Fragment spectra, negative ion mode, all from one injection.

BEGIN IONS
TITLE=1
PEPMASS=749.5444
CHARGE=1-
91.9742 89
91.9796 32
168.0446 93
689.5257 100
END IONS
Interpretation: The ion is C39H78N2O9P-. Confidence 0.91. Elutes at 7.2 min. Collision energy 27.5.
Assigned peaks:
  689.5257: C37H74N2O7P-
  168.0446: C4H11NO4P-

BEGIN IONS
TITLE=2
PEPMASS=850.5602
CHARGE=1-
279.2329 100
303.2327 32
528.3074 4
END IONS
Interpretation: Ion C47H81NO10P-, likely [M+HCOO]- of C46H80NO8P; structure open. Confidence 0.94. Elutes at 7.6 min. Collision energy 27.5.
Assigned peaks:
  303.2327: C20H31O2-
  279.2329: C18H31O2-

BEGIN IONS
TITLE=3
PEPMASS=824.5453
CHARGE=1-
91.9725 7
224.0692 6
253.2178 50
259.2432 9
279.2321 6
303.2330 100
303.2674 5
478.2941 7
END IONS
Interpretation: Ion C45H79NO10P-, likely [M+HCOO]- of C44H78NO8P; structure open. Likely class: Glycerophospholipids. Confidence 0.96. Elutes at 7.6 min. Collision energy 27.5.
Assigned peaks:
  478.2941: C23H45NO7P-
  303.2330: C20H31O2-
  279.2321: C18H31O2-
  259.2432: C19H31-
  253.2178: C16H29O2-
  224.0692: C7H15NO5P-

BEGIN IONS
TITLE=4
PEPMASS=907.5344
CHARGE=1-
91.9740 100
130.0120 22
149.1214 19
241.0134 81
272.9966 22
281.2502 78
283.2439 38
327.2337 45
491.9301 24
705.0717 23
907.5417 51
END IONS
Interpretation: Level 3: PI 18:1_22:6 | C49H81O13P | [M-H]-. Elutes at 7.6 min. Collision energy 27.5.
Assigned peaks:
  907.5417: precursor
  283.2439: C21H31-
  281.2502: C18H33O2-

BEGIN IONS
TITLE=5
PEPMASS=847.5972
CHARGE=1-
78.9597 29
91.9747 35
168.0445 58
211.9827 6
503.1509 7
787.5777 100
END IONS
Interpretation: [M+HCOO]- of SM 42:7;O2, C47H83N2O6P. Confidence 0.90. Elutes at 7.9 min. Collision energy 27.5.
Assigned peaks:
  787.5777: C46H80N2O6P-
  168.0445: C4H11NO4P-
  78.9597: O3P-

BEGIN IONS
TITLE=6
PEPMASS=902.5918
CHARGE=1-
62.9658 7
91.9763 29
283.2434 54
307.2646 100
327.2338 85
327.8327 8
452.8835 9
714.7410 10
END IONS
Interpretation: [M+HCOO]- of PC 42:8, C50H84NO8P. Confidence 0.99. Elutes at 8.8 min. Collision energy 27.5.
Assigned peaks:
  307.2646: C20H35O2-
  283.2434: C21H31-

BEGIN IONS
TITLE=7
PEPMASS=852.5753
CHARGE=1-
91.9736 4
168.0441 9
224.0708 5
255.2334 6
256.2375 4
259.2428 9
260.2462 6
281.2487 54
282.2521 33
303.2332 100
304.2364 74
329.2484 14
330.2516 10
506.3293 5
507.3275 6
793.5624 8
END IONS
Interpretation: Ion C47H83NO10P-, likely [M+HCOO]- of C46H82NO8P; structure open. Confidence 0.94. Elutes at 8.9 min. Collision energy 27.5.
Assigned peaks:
  507.3275: C29H48O5P-
  506.3293: C25H49NO7P-
  329.2484: C22H33O2-
  303.2332: C20H31O2-
  281.2487: C18H33O2-
  259.2428: C19H31-
  255.2334: C16H31O2-
  224.0708: C7H15NO5P-
  168.0441: C4H11NO4P-

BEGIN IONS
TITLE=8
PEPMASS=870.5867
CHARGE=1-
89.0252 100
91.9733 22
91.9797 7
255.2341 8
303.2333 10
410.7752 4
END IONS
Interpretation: The ion is C47H85NO11P-. Another ion of the same compound would help confirm this. Confidence 0.91. Elutes at 8.9 min. Collision energy 27.5.
Assigned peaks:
  303.2333: C20H31O2-
  255.2341: C16H31O2-
  89.0252: C3H5O3-

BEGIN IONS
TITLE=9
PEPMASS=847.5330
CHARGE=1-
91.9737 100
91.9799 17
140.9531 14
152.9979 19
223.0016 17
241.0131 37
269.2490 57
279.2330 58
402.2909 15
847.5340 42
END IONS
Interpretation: [M-H]- of PI 17:0_18:2, C44H81O13P (rule-based lipid annotation). Elutes at 9.0 min. Collision energy 27.5.
Assigned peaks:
  847.5340: precursor
  279.2330: C18H31O2-
  269.2490: C17H33O2-
  241.0131: C6H10O8P-
  223.0016: C6H8O7P-

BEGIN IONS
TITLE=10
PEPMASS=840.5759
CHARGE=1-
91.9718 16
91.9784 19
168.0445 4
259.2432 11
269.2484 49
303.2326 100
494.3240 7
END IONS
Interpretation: The ion is C46H83NO10P-. Likely class: Glycerophospholipids. Confidence 0.98. Elutes at 9.6 min. Collision energy 27.5.
Assigned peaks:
  494.3240: C24H49NO7P-
  303.2326: C20H31O2-
  269.2484: C17H33O2-
  259.2432: C19H31-
  168.0445: C4H11NO4P-

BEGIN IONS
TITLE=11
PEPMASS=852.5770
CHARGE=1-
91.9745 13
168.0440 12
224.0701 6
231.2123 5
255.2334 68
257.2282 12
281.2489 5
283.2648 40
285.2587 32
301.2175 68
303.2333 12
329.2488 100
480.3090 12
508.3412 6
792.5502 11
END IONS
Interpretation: PC 38:5, C46H82NO8P, [M+HCOO]-; phosphatidylcholine by its class-specific fragments. Elutes at 9.6 min. Collision energy 27.5.
Assigned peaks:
  508.3412: C25H51NO7P-
  480.3090: C23H47NO7P-
  329.2488: C22H33O2-
  303.2333: C20H31O2-
  301.2175: C20H29O2-
  285.2587: C21H33-
  283.2648: C18H35O2-
  281.2489: C18H33O2-
  257.2282: C19H29-
  255.2334: C16H31O2-
  231.2123: C17H27-
  224.0701: C7H15NO5P-
  168.0440: C4H11NO4P-

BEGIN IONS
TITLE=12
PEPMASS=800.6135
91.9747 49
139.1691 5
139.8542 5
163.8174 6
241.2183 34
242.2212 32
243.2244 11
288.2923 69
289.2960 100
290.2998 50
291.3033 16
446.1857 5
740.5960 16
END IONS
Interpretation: No annotation. Elutes at 9.6 min. Collision energy 27.5.

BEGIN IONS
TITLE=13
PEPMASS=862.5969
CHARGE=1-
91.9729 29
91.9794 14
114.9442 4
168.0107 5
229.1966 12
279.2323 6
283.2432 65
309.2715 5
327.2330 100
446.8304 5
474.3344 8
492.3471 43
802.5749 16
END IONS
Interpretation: Ion C49H85NO9P-, likely [M+HCOO]- of C48H84NO7P; structure open. Likely class: Glycerophospholipids. Confidence 0.93. Elutes at 9.7 min. Collision energy 27.5.
Assigned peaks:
  802.5749: C47H81NO7P-
  283.2432: C21H31-
  279.2323: C18H31O2-
  229.1966: C17H25-

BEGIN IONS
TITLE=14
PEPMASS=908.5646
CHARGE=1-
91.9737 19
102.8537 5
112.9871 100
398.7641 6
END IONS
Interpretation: The ion is C47H84NNaO12P-. Another ion of the same compound would help confirm this. Confidence 0.96. Elutes at 9.9 min. Collision energy 27.5.
Assigned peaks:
  112.9871: C2H2NaO4-

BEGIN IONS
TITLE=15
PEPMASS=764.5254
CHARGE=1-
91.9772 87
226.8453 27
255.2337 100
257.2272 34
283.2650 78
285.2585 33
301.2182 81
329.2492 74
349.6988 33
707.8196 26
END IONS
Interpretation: Ion C43H75NO8P-, likely [M-H]- of C43H76NO8P; structure open. Likely class: Glycerophospholipids. Confidence 0.95. Elutes at 10.0 min. Collision energy 27.5.
Assigned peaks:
  329.2492: C22H33O2-
  301.2182: C20H29O2-
  285.2585: C21H33-
  283.2650: C18H35O2-
  257.2272: C19H29-
  255.2337: C16H31O2-

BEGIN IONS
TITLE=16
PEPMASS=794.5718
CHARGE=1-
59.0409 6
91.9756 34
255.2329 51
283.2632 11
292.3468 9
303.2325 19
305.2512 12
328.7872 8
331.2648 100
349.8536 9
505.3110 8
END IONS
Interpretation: Ion C45H81NO8P-, likely [M-H]- of C45H82NO8P; structure open. Confidence 0.96. Elutes at 10.2 min. Collision energy 27.5.
Structure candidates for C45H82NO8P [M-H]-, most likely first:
  PE-NMe2(22:4(7Z,10Z,13Z,16Z)/16:0), CCCCCC=CCC=CCC=CCC=CCCCCCC(=O)OCC(COP(=O)(O)OCCN(C)C)OC(=O)CCCCCCCCCCCCCCC 0.14
  PE-NMe2(16:0/22:4(7Z,10Z,13Z,16Z)), CCCCCC=CCC=CCC=CCC=CCCCCCC(=O)OC(COC(=O)CCCCCCCCCCCCCCC)COP(=O)(O)OCCN(C)C 0.14
  PE-NMe2(18:1(11Z)/20:3(8Z,11Z,14Z)), CCCCCC=CCC=CCC=CCCCCCCC(=O)OC(COC(=O)CCCCCCCCCC=CCCCCCC)COP(=O)(O)OCCN(C)C 0.04
  PE-NMe2(20:3(8Z,11Z,14Z)/18:1(9Z)), CCCCCC=CCC=CCC=CCCCCCCC(=O)OCC(COP(=O)(O)OCCN(C)C)OC(=O)CCCCCCCC=CCCCCCCCC 0.04
  not listed 0.64
Assigned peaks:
  505.3110: C29H46O5P-
  331.2648: C22H35O2-
  305.2512: C20H33O2-
  303.2325: C20H31O2-
  283.2632: C18H35O2-
  255.2329: C16H31O2-

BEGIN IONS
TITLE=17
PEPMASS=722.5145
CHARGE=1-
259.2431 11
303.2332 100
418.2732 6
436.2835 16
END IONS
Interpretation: The ion is C41H73NO7P-. Confidence 1.00. Elutes at 10.2 min. Collision energy 27.5.
Assigned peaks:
  436.2835: C21H43NO6P-
  418.2732: C21H41NO5P-
  303.2332: C20H31O2-
  259.2431: C19H31-

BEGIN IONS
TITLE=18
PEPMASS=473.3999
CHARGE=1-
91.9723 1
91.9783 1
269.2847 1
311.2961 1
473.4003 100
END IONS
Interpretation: Ion C31H53O3-, likely [M-H]- of C31H54O3; structure open. Confidence 0.95. Elutes at 10.3 min. Collision energy 27.5.
Structure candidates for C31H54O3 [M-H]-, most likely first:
  octadecyl 3-(3-tert-butyl-4-hydroxyphenyl)propanoate, CCCCCCCCCCCCCCCCCCOC(=O)CCc1ccc(O)c(C(C)(C)C)c1 0.23
  octadecyl 3-(3-butan-2-yl-4-hydroxyphenyl)propanoate, CCCCCCCCCCCCCCCCCCOC(=O)CCc1ccc(O)c(C(C)CC)c1 0.09
  octadecyl 3-(2-tert-butyl-4-hydroxyphenyl)propanoate, CCCCCCCCCCCCCCCCCCOC(=O)CCc1ccc(O)cc1C(C)(C)C 0.05
  octadecyl 3-(3-butyl-4-hydroxyphenyl)propanoate, CCCCCCCCCCCCCCCCCCOC(=O)CCc1ccc(O)c(CCCC)c1 0.03
  not listed 0.60
Assigned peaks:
  473.4003: precursor
  311.2961: C20H39O2-
  269.2847: C18H37O-

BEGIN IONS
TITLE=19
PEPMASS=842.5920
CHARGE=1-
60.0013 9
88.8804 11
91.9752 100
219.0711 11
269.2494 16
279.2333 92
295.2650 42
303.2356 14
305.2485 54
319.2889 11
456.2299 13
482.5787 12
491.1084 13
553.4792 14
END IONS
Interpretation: Ion C46H85NO10P-, likely [M+HCOO]- of C45H84NO8P; structure open. Confidence 0.94. Elutes at 10.3 min. Collision energy 27.5.
Assigned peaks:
  553.4792: C34H66O3P-
  319.2889: C21H37NO-•
  305.2485: C20H33O2-
  303.2356: C20H31O2-
  295.2650: C19H35O2-
  279.2333: C18H31O2-
  269.2494: C17H33O2-
  219.0711: C15H9NO-•

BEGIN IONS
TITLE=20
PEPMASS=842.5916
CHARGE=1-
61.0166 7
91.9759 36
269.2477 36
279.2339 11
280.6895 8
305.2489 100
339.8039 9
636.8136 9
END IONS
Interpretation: The ion is C46H85NO10P-. Confidence 1.00. Elutes at 10.7 min. Collision energy 27.5.
Assigned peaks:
  305.2489: C20H33O2-
  279.2339: C18H31O2-
  269.2477: C17H33O2-

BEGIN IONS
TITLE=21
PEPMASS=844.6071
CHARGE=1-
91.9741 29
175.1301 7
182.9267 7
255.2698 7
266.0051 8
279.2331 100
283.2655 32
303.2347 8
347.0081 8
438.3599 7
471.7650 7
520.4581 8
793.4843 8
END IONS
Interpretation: The ion is C46H87NO10P-. Confidence 1.00. Elutes at 11.5 min. Collision energy 27.5.
Assigned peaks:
  520.4581: C29H62NO6-
  438.3599: C26H48NO4-
  303.2347: C20H31O2-
  283.2655: C18H35O2-
  279.2331: C18H31O2-
  255.2698: C17H35O-

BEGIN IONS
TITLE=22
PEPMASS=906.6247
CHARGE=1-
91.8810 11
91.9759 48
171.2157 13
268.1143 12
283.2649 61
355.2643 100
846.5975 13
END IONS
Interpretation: PC 18:0_24:6, C50H88NO8P, [M+HCOO]-; phosphatidylcholine by its class-specific fragments. Double-bond positions are not determined. Elutes at 11.7 min. Collision energy 27.5.
Assigned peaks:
  283.2649: C18H35O2-
  268.1143: C20H14N-

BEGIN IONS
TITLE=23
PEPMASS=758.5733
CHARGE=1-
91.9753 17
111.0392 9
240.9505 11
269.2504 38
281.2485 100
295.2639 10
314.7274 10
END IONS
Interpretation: Ion C42H81NO8P-, likely [M-H]- of C42H82NO8P; structure open. Confidence 0.95. Elutes at 11.8 min. Collision energy 27.5.
Assigned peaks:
  295.2639: C19H35O2-
  281.2485: C18H33O2-
  269.2504: C17H33O2-

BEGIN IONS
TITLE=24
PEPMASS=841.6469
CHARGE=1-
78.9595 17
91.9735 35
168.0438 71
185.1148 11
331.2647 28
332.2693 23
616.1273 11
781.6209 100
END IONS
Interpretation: The ion is C47H90N2O8P-. Likely class: Sphingolipids. Confidence 0.90. Elutes at 11.9 min. Collision energy 27.5.
Assigned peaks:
  781.6209: C45H86N2O6P-
  331.2647: C22H35O2-
  168.0438: C4H11NO4P-
  78.9595: O3P-

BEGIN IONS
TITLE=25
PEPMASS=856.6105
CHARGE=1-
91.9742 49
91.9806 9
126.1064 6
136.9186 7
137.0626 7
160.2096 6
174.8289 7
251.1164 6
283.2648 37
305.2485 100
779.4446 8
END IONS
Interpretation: The ion is C47H87NO10P-. Confidence 0.99. Elutes at 12.7 min. Collision energy 27.5.
Assigned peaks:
  305.2485: C20H33O2-
  283.2648: C18H35O2-

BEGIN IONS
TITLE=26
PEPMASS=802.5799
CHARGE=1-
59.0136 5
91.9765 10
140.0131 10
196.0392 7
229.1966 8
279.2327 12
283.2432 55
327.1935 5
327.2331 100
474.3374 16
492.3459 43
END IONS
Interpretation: The ion is C47H81NO7P-. Likely class: Glycerophospholipids. Confidence 0.99. Elutes at 14.2 min. Collision energy 27.5.
Assigned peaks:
  492.3459: C25H51NO6P-
  474.3374: C25H49NO5P-
  327.1935: C14H32O6P-
  283.2432: C21H31-
  279.2327: C18H31O2-
  229.1966: C17H25-
  196.0392: C5H11NO5P-
  140.0131: C2H7NO4P-
  59.0136: C2H3O2-

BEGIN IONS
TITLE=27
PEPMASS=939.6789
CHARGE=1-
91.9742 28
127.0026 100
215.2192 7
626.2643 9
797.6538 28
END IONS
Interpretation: The ion is C50H97N2NaO10P-. Another ion of the same compound would help confirm this. Confidence 0.96. Elutes at 14.8 min. Collision energy 27.5.
Assigned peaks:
  127.0026: C3H4NaO4-

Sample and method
Source: Mus musculus
Mass spectrometer: Thermo Q Exactive Orbitrap
Sample: treatment: dimethyl fumarate; medium: control diet; material: blood plasma; diet: ctrl; chromatography: Reversed phase; Thermo Acclaim C30 (150 x 2.1mm,3um); sample source: Plasma
Title: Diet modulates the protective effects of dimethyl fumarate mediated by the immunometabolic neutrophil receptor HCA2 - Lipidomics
